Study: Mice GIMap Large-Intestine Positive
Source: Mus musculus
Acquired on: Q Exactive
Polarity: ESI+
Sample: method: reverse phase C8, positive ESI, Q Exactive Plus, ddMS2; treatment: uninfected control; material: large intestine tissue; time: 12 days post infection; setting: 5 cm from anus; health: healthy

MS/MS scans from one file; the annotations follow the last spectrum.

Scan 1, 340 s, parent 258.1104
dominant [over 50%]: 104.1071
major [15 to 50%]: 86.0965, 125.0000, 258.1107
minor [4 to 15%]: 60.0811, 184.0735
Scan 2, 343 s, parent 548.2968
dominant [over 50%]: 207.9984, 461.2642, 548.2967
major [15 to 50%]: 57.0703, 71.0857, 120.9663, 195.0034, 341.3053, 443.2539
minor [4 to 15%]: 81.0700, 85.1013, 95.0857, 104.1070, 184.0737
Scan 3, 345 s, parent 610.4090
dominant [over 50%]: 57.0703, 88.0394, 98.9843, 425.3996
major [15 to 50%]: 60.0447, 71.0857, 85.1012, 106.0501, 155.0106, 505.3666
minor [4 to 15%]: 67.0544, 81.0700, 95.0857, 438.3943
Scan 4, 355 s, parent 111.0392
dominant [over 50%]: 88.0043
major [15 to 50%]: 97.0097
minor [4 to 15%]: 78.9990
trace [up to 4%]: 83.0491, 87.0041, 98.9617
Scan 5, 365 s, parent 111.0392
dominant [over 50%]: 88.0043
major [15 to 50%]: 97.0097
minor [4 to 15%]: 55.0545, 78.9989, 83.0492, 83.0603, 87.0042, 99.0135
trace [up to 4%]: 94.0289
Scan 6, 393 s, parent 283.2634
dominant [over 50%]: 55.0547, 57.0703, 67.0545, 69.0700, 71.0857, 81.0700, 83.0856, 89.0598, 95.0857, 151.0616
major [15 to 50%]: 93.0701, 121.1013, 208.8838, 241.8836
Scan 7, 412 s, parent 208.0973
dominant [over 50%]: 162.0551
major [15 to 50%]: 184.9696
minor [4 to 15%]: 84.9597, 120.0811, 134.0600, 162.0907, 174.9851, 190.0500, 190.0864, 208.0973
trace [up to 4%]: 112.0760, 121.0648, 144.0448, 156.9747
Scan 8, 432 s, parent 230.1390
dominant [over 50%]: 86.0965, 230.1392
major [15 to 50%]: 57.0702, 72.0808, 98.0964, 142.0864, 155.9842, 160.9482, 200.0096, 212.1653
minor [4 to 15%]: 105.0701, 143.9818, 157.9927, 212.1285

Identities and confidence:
1 (258.1104): Not annotated.
2 (548.2968): Lipid LPS 18:0 (C24H48NO9P, [M+Na]+); chains and positions are not fixed. Estimated probability 0.92.
Annotated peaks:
  m/z 57.0703 C4H9+
  m/z 71.0857 C5H11+
  m/z 81.0700 C6H9+
  m/z 85.1013 C6H13+
  m/z 95.0857 C7H11+
  m/z 104.1070 C5H14NO+
  m/z 195.0034 C3H9NaO6P+
  m/z 207.9984 C3H8NNaO6P+
  m/z 341.3053 C21H41O3+
  m/z 443.2539 C21H41NaO6P+
  m/z 461.2642 C21H43NaO7P+ (loss of C3H5NO2)
  m/z 548.2967 precursor
3 (610.4090): Lipid LPS 24:0 (C30H60NO9P, [M+H]+); chains and positions are not fixed. Estimated probability 0.95.
Annotated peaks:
  m/z 57.0703 C4H9+
  m/z 60.0447 C2H6NO+
  m/z 67.0544 C5H7+
  m/z 71.0857 C5H11+
  m/z 81.0700 C6H9+
  m/z 85.1012 C6H13+
  m/z 88.0394 C3H6NO2+
  m/z 95.0857 C7H11+
  m/z 98.9843 H4O4P+
  m/z 106.0501 C3H8NO3+
  m/z 155.0106 C3H8O5P+
  m/z 425.3996 C27H53O3+
  m/z 438.3943 C27H52NO3+
  m/z 505.3666 C27H54O6P+
4 (111.0392): No confident match or formula.
5 (111.0392): No annotation.
6 (283.2634): Composition C18H35O2+; not identified further.
Annotated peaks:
  m/z 55.0547 C4H7+
  m/z 57.0703 C4H9+
  m/z 67.0545 C5H7+
  m/z 69.0700 C5H9+
  m/z 71.0857 C5H11+
  m/z 81.0700 C6H9+
  m/z 83.0856 C6H11+
  m/z 93.0701 C7H9+
  m/z 95.0857 C7H11+
  m/z 121.1013 C9H13+
7 (208.0973): Likely formula C11H13NO3 ([M+H]+, ion C11H14NO3+).
Chance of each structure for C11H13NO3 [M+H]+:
  N-acetylphenylalanine, CC(=O)NC(Cc1ccccc1)C(=O)O (0.37)
  ethyl 2-acetamidobenzoate, CCOC(=O)c1ccccc1NC(C)=O (0.04)
  none of these (0.59)
Annotated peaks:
  m/z 120.0811 C8H10N+ (loss of C3H4O3)
  m/z 134.0600 C8H8NO+ (loss of C3H6O2)
  m/z 162.0551 C9H8NO2+ (loss of C2H6O)
  m/z 162.0907 C10H12NO+ (loss of CH2O2)
  m/z 190.0864 C11H12NO2+ (loss of H2O)
  m/z 208.0973 precursor
8 (230.1390): Composition C11H20NO4+; not identified further. Estimated probability 0.98.
Annotated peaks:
  m/z 57.0702 C4H9+
  m/z 72.0808 C4H10N+
  m/z 86.0965 C5H12N+
  m/z 98.0964 C6H12N+
  m/z 105.0701 C8H9+
  m/z 142.0864 C7H12NO2+ (loss of C4H8O2)
  m/z 212.1285 C11H18NO3+ (loss of H2O)
  m/z 230.1392 precursor
